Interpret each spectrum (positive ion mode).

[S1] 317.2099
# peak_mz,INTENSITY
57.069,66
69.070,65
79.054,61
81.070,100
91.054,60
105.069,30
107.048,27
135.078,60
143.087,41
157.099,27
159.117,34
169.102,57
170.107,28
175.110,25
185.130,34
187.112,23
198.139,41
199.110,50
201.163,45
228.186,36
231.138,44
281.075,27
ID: The ion is C20H29O3+. Confidence 1.00. tR 562 s.
Peak formulas, by exact mass: 231.138 C15H19O2+ | 201.163 C15H21+ | 187.112 C13H15O+ | 169.102 C13H13+ | 159.117 C12H15+ | 107.048 C7H7O+ | 105.069 C8H9+ | 91.054 C7H7+ | 81.070 C6H9+ | 79.054 C6H7+ | 69.070 C5H9+ | 57.069 C4H9+

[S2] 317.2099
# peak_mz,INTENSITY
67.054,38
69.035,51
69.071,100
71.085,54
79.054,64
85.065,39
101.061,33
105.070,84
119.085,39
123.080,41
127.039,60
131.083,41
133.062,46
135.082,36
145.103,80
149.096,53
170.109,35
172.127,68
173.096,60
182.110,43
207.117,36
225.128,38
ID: The ion is C20H29O3+. Confidence 0.99. tR 555 s.
Possible structures (probability): PGI2, CCCCCC(O)C=CC1C(O)CC2OC(=CCCCC(=O)O)CC21 as [M+H-2H2O]+: 0.05 | 5,6-epoxyretinoate, CC(C=CC12OC1(C)CCCC2(C)C)=CC=CC(C)=CC(=O)O as [M+H]+: 0.05 | not listed: 0.90
Peak formulas, by exact mass: 182.110 C14H14+• | 173.096 C12H13O+ | 170.109 C13H14+• | 149.096 C10H13O+ | 127.039 C6H7O3+ | 123.080 C8H11O+ | 119.085 C9H11+ | 105.070 C8H9+ | 85.065 C5H9O+ | 79.054 C6H7+ | 71.085 C5H11+ | 69.071 C5H9+ | 67.054 C5H7+

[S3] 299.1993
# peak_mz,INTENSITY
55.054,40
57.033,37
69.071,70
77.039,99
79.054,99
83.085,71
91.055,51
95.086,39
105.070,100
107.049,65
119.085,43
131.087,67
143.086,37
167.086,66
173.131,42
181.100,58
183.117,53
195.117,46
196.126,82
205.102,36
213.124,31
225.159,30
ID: The ion is C20H27O2+. Confidence 1.00. tR 549 s.
Possible structures for C20H26O2 [M+H]+ (probability): Norethindrone, C#CC1(O)CCC2C3CCC4=CC(=O)CCC4C3CCC21C: 0.14 | CC(C#CC1=C(C)CCCC1(C)C)=CC=CC(C)=CC(=O)O: 0.06 | not listed: 0.80
Peak formulas, by exact mass: 196.126 C15H16+• | 195.117 C15H15+ | 183.117 C14H15+ | 167.086 C13H11+ | 143.086 C11H11+ | 119.085 C9H11+ | 107.049 C7H7O+ | 105.070 C8H9+ | 95.086 C7H11+ | 91.055 C7H7+ | 83.085 C6H11+ | 79.054 C6H7+ | 77.039 C6H5+ | 69.071 C5H9+ | 57.033 C3H5O+ | 55.054 C4H7+

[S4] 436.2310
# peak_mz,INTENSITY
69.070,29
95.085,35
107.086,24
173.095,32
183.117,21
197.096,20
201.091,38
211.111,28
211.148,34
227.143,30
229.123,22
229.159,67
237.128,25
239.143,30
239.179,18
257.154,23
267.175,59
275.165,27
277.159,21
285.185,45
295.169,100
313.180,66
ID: Ion C23H34NO7+, likely [M+NH4]+ of C23H30O7; structure open. Confidence 0.93. tR 546 s.
Peak formulas, by exact mass: 313.180 C20H25O3+ | 295.169 C20H23O2+ | 285.185 C19H25O2+ | 277.159 C20H21O+ | 275.165 C17H23O3+ | 267.175 C19H23O+ | 257.154 C17H21O2+ | 239.179 C18H23+ | 239.143 C17H19O+ | 237.128 C17H17O+ | 229.159 C16H21O+ | 229.123 C15H17O2+ | 227.143 C16H19O+ | 211.148 C16H19+ | 211.111 C15H15O+ | 201.091 C13H13O2+ | 197.096 C14H13O+ | 183.117 C14H15+ | 173.095 C12H13O+ | 107.086 C8H11+ | 95.085 C7H11+ | 69.070 C5H9+

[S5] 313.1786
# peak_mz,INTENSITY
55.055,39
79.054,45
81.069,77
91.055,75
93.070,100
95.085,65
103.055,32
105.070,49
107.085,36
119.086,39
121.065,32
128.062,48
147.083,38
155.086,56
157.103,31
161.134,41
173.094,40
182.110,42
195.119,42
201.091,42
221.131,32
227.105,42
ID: The ion is C20H25O3+. Confidence 0.97. tR 546 s.
Peak formulas, by exact mass: 201.091 C13H13O2+ | 155.086 C12H11+ | 128.062 C10H8+• | 121.065 C8H9O+ | 119.086 C9H11+ | 105.070 C8H9+ | 103.055 C8H7+ | 95.085 C7H11+ | 93.070 C7H9+ | 91.055 C7H7+ | 81.069 C6H9+ | 79.054 C6H7+ | 55.055 C4H7+

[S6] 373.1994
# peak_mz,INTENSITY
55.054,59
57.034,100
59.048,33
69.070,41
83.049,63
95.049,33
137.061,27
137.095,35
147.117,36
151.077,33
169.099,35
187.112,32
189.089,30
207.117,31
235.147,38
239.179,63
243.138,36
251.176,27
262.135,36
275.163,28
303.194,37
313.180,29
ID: The ion is C22H29O5+. Confidence 0.96. tR 545 s.
Peak formulas, by exact mass: 313.180 C20H25O3+ | 303.194 C19H27O3+ | 262.135 C19H18O+• | 243.138 C16H19O2+ | 239.179 C18H23+ | 235.147 C18H19+ | 207.117 C16H15+ | 187.112 C13H15O+ | 147.117 C11H15+ | 137.095 C9H13O+ | 95.049 C6H7O+ | 83.049 C5H7O+ | 69.070 C5H9+ | 59.048 C3H7O+ | 57.034 C3H5O+ | 55.054 C4H7+

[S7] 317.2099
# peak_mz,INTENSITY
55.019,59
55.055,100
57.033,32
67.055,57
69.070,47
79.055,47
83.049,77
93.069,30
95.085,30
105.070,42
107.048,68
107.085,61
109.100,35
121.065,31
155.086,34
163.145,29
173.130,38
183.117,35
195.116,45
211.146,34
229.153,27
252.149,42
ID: The ion is C20H29O3+. Confidence 0.98. tR 571 s.
Peak formulas, by exact mass: 183.117 C14H15+ | 155.086 C12H11+ | 121.065 C8H9O+ | 107.085 C8H11+ | 105.070 C8H9+ | 95.085 C7H11+ | 93.069 C7H9+ | 83.049 C5H7O+ | 79.055 C6H7+ | 69.070 C5H9+ | 67.055 C5H7+ | 57.033 C3H5O+ | 55.055 C4H7+

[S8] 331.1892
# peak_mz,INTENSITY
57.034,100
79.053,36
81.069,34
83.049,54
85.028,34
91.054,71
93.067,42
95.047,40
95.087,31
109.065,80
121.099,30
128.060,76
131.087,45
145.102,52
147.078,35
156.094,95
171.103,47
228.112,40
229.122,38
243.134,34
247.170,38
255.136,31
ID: The ion is C20H27O4+. Confidence 0.99. tR 568 s.
Peak formulas, by exact mass: 247.170 C16H23O2+ | 229.122 C15H17O2+ | 156.094 C12H12+• | 145.102 C11H13+ | 109.065 C7H9O+ | 91.054 C7H7+ | 85.028 C4H5O2+ | 83.049 C5H7O+ | 57.034 C3H5O+

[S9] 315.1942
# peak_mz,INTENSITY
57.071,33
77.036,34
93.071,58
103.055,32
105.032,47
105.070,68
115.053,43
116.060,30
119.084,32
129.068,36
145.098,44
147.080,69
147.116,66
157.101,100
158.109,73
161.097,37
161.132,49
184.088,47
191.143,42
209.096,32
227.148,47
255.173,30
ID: The ion is C20H27O3+. Confidence 1.00. tR 570 s.
Peak formulas, by exact mass: 255.173 C18H23O+ | 191.143 C13H19O+ | 184.088 C13H12O+• | 161.132 C12H17+ | 158.109 C12H14+• | 157.101 C12H13+ | 147.116 C11H15+ | 147.080 C10H11O+ | 105.070 C8H9+ | 103.055 C8H7+ | 93.071 C7H9+ | 57.071 C4H9+

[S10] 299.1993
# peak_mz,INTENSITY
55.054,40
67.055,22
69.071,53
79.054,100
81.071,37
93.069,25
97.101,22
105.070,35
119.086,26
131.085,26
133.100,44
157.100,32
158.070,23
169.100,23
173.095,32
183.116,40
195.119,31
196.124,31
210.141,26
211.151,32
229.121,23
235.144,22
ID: The ion is C20H27O2+. Confidence 0.97. tR 552 s.
Peak formulas, by exact mass: 210.141 C16H18+• | 196.124 C15H16+• | 183.116 C14H15+ | 133.100 C10H13+ | 131.085 C10H11+ | 119.086 C9H11+ | 105.070 C8H9+ | 97.101 C7H13+ | 81.071 C6H9+ | 79.054 C6H7+ | 69.071 C5H9+ | 55.054 C4H7+

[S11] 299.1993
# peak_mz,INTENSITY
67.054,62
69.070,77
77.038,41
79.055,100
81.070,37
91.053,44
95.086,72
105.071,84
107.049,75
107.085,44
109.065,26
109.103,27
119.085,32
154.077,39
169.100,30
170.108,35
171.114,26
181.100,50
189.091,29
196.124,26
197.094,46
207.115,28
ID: The ion is C20H27O2+. Confidence 1.00. tR 550 s.
Peak formulas, by exact mass: 196.124 C15H16+• | 189.091 C12H13O2+ | 181.100 C14H13+ | 170.108 C13H14+• | 119.085 C9H11+ | 109.065 C7H9O+ | 107.085 C8H11+ | 107.049 C7H7O+ | 95.086 C7H11+ | 81.070 C6H9+ | 79.055 C6H7+ | 77.038 C6H5+ | 69.070 C5H9+ | 67.054 C5H7+

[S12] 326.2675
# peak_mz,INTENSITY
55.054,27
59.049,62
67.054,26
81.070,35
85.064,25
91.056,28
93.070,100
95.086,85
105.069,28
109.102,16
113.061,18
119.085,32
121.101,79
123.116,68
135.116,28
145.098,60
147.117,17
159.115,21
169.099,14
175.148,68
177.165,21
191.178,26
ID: The ion is C19H36NO3+. Confidence 0.95. tR 552 s.
Peak formulas, by exact mass: 177.165 C13H21+ | 175.148 C13H19+ | 147.117 C11H15+ | 121.101 C9H13+ | 119.085 C9H11+ | 105.069 C8H9+ | 95.086 C7H11+ | 93.070 C7H9+ | 85.064 C5H9O+ | 81.070 C6H9+ | 67.054 C5H7+ | 59.049 C3H7O+ | 55.054 C4H7+

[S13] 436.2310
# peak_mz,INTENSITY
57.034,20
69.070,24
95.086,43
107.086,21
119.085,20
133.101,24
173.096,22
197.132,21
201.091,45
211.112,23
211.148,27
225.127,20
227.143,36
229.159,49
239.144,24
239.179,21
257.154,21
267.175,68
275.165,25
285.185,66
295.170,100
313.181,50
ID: Ion C23H34NO7+, likely [M+NH4]+ of C23H30O7; structure open. Confidence 0.93. tR 545 s.
Peak formulas, by exact mass: 313.181 C20H25O3+ | 295.170 C20H23O2+ | 285.185 C19H25O2+ | 275.165 C17H23O3+ | 267.175 C19H23O+ | 257.154 C17H21O2+ | 239.179 C18H23+ | 239.144 C17H19O+ | 229.159 C16H21O+ | 227.143 C16H19O+ | 225.127 C16H17O+ | 211.148 C16H19+ | 211.112 C15H15O+ | 201.091 C13H13O2+ | 197.132 C15H17+ | 173.096 C12H13O+ | 133.101 C10H13+ | 119.085 C9H11+ | 107.086 C8H11+ | 95.086 C7H11+ | 69.070 C5H9+ | 57.034 C3H5O+

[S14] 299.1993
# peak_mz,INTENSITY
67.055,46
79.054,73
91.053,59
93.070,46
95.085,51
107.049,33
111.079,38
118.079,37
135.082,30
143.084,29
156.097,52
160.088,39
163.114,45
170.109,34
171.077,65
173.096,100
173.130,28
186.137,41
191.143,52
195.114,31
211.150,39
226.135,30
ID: The ion is C20H27O2+. Confidence 0.98. tR 555 s.
Possible structures for C20H26O2 [M+H]+ (probability): Norethynodrel, C#CC1(O)CCC2C3CCC4=C(CCC(=O)C4)C3CCC21C: 0.09 | CC12C=CC(=O)C=C1CCC1C2=CCC2(C)C1CCC2(C)O: 0.03 | not listed: 0.88
Peak formulas, by exact mass: 226.135 C16H18O+• | 191.143 C13H19O+ | 173.096 C12H13O+ | 170.109 C13H14+• | 160.088 C11H12O+• | 118.079 C9H10+• | 107.049 C7H7O+ | 95.085 C7H11+ | 93.070 C7H9+ | 91.053 C7H7+ | 79.054 C6H7+ | 67.055 C5H7+

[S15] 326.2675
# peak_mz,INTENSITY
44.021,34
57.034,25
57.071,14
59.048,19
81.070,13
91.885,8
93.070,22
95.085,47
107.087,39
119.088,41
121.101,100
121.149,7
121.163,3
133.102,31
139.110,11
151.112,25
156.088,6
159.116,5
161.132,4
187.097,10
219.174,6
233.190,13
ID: The ion is C19H36NO3+. Confidence 0.99. tR 556 s.
Peak formulas, by exact mass: 233.190 C16H25O+ | 151.112 C10H15O+ | 133.102 C10H13+ | 121.101 C9H13+ | 107.087 C8H11+ | 95.085 C7H11+ | 93.070 C7H9+ | 81.070 C6H9+ | 59.048 C3H7O+ | 57.034 C3H5O+

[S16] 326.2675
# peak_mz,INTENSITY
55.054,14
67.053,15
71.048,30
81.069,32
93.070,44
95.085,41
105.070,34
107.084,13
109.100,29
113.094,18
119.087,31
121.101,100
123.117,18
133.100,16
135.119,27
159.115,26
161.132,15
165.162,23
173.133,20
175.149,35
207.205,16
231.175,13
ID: The ion is C19H36NO3+. Confidence 1.00. tR 551 s.
Peak formulas, by exact mass: 231.175 C16H23O+ | 175.149 C13H19+ | 173.133 C13H17+ | 161.132 C12H17+ | 123.117 C9H15+ | 121.101 C9H13+ | 105.070 C8H9+ | 95.085 C7H11+ | 93.070 C7H9+ | 55.054 C4H7+

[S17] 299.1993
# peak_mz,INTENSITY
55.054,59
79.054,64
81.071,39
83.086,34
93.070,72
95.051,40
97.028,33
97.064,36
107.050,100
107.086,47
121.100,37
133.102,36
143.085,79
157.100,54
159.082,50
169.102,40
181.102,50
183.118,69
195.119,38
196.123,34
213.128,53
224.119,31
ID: The ion is C20H27O2+. Confidence 0.93. tR 547 s.
Peak formulas, by exact mass: 224.119 C16H16O+• | 213.128 C15H17O+ | 183.118 C14H15+ | 169.102 C13H13+ | 143.085 C11H11+ | 133.102 C10H13+ | 121.100 C9H13+ | 107.086 C8H11+ | 107.050 C7H7O+ | 97.064 C6H9O+ | 97.028 C5H5O2+ | 93.070 C7H9+ | 83.086 C6H11+ | 81.071 C6H9+ | 79.054 C6H7+ | 55.054 C4H7+

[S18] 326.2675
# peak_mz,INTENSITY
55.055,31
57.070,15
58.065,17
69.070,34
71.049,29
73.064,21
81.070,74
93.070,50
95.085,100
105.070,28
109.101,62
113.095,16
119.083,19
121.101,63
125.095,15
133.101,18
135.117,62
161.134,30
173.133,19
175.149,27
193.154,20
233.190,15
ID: The ion is C19H36NO3+. Confidence 1.00. tR 550 s.
Peak formulas, by exact mass: 233.190 C16H25O+ | 173.133 C13H17+ | 161.134 C12H17+ | 135.117 C10H15+ | 133.101 C10H13+ | 125.095 C8H13O+ | 121.101 C9H13+ | 113.095 C7H13O+ | 109.101 C8H13+ | 105.070 C8H9+ | 95.085 C7H11+ | 93.070 C7H9+ | 81.070 C6H9+ | 73.064 C4H9O+ | 71.049 C4H7O+ | 69.070 C5H9+ | 57.070 C4H9+ | 55.055 C4H7+

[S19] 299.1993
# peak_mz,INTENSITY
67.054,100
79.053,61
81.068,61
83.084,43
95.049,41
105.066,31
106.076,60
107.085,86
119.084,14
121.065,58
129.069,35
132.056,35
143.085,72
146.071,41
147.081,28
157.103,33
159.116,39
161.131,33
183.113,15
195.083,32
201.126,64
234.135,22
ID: The ion is C20H27O2+. Confidence 0.91. tR 566 s.
Peak formulas, by exact mass: 147.081 C10H11O+ | 143.085 C11H11+ | 132.056 C9H8O+• | 129.069 C10H9+ | 121.065 C8H9O+ | 107.085 C8H11+ | 95.049 C6H7O+ | 79.053 C6H7+ | 67.054 C5H7+

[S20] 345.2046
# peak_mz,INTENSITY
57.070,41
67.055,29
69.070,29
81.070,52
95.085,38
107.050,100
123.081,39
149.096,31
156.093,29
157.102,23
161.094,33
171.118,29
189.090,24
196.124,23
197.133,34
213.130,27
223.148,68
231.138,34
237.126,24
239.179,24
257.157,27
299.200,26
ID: The ion is C21H29O4+. Confidence 0.99. tR 547 s.
Peak formulas, by exact mass: 299.200 C20H27O2+ | 239.179 C18H23+ | 231.138 C15H19O2+ | 223.148 C17H19+ | 197.133 C15H17+ | 196.124 C15H16+• | 189.090 C12H13O2+ | 157.102 C12H13+ | 156.093 C12H12+• | 149.096 C10H13O+ | 123.081 C8H11O+ | 107.050 C7H7O+ | 95.085 C7H11+ | 81.070 C6H9+ | 69.070 C5H9+ | 67.055 C5H7+ | 57.070 C4H9+

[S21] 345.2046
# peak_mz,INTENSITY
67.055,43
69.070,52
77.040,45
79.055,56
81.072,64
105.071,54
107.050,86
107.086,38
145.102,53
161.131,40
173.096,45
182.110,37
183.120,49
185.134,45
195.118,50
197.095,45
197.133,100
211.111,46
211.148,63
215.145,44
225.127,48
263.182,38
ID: The ion is C21H29O4+. Confidence 0.99. tR 554 s.
Peak formulas, by exact mass: 225.127 C16H17O+ | 211.148 C16H19+ | 211.111 C15H15O+ | 197.133 C15H17+ | 197.095 C14H13O+ | 182.110 C14H14+• | 173.096 C12H13O+ | 145.102 C11H13+ | 107.086 C8H11+ | 69.070 C5H9+ | 67.055 C5H7+

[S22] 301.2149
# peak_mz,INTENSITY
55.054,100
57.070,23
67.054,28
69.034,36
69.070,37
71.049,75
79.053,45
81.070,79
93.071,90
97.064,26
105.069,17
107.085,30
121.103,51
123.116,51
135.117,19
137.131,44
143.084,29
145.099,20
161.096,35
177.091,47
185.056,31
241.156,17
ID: The ion is C20H29O2+. Confidence 0.99. tR 563 s.
Possible structures (probability): Villosin, C=C1CCC2C(C)(C)CCCC2(C)C1C=CC1=CCOC1=O as [M+H]+: 0.06 | Prostaglandin A1, CCCCCC(O)C=CC1C=CC(=O)C1CCCCCCC(=O)O as [M+H-2H2O]+: 0.04 | not listed: 0.90
Peak formulas, by exact mass: 177.091 C11H13O2+ | 161.096 C11H13O+ | 135.117 C10H15+ | 123.116 C9H15+ | 107.085 C8H11+ | 105.069 C8H9+ | 97.064 C6H9O+ | 93.071 C7H9+ | 81.070 C6H9+ | 71.049 C4H7O+ | 69.070 C5H9+ | 69.034 C4H5O+ | 67.054 C5H7+ | 57.070 C4H9+ | 55.054 C4H7+

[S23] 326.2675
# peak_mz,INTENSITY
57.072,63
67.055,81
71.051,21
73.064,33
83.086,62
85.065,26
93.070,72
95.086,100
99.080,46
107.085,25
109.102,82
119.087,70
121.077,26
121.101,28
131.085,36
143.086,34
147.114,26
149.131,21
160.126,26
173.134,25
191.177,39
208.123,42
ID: The ion is C19H36NO3+. Confidence 0.97. tR 554 s.
Peak formulas, by exact mass: 143.086 C11H11+ | 131.085 C10H11+ | 121.101 C9H13+ | 109.102 C8H13+ | 107.085 C8H11+ | 99.080 C6H11O+ | 95.086 C7H11+ | 93.070 C7H9+ | 85.065 C5H9O+ | 83.086 C6H11+ | 73.064 C4H9O+ | 67.055 C5H7+

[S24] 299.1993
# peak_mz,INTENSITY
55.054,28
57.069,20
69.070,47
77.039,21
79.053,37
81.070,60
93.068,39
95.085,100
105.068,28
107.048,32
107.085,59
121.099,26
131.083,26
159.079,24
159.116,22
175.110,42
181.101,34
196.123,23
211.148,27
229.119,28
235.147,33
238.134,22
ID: The ion is C20H27O2+. Confidence 0.95. tR 553 s.
Peak formulas, by exact mass: 211.148 C16H19+ | 181.101 C14H13+ | 159.116 C12H15+ | 107.085 C8H11+ | 107.048 C7H7O+ | 95.085 C7H11+ | 81.070 C6H9+ | 77.039 C6H5+ | 69.070 C5H9+ | 57.069 C4H9+ | 55.054 C4H7+

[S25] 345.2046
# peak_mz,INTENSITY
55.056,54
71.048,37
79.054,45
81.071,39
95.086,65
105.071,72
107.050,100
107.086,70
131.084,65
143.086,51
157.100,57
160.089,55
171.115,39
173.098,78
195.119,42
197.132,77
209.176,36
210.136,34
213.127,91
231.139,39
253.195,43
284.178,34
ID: The ion is C21H29O4+. Confidence 0.99. tR 555 s.
Peak formulas, by exact mass: 284.178 C19H24O2+• | 253.195 C19H25+ | 231.139 C15H19O2+ | 213.127 C15H17O+ | 197.132 C15H17+ | 160.089 C11H12O+• | 157.100 C12H13+ | 143.086 C11H11+ | 107.086 C8H11+ | 107.050 C7H7O+ | 95.086 C7H11+ | 81.071 C6H9+ | 79.054 C6H7+ | 71.048 C4H7O+

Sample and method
Organism: Sandwithia guyanensis
Instrument: 6520 Quadrupole Time-of-Flight LC/MS
Preparation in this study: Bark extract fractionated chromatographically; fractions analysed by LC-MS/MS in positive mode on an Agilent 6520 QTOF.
Fraction: F14
Material: bark
Study: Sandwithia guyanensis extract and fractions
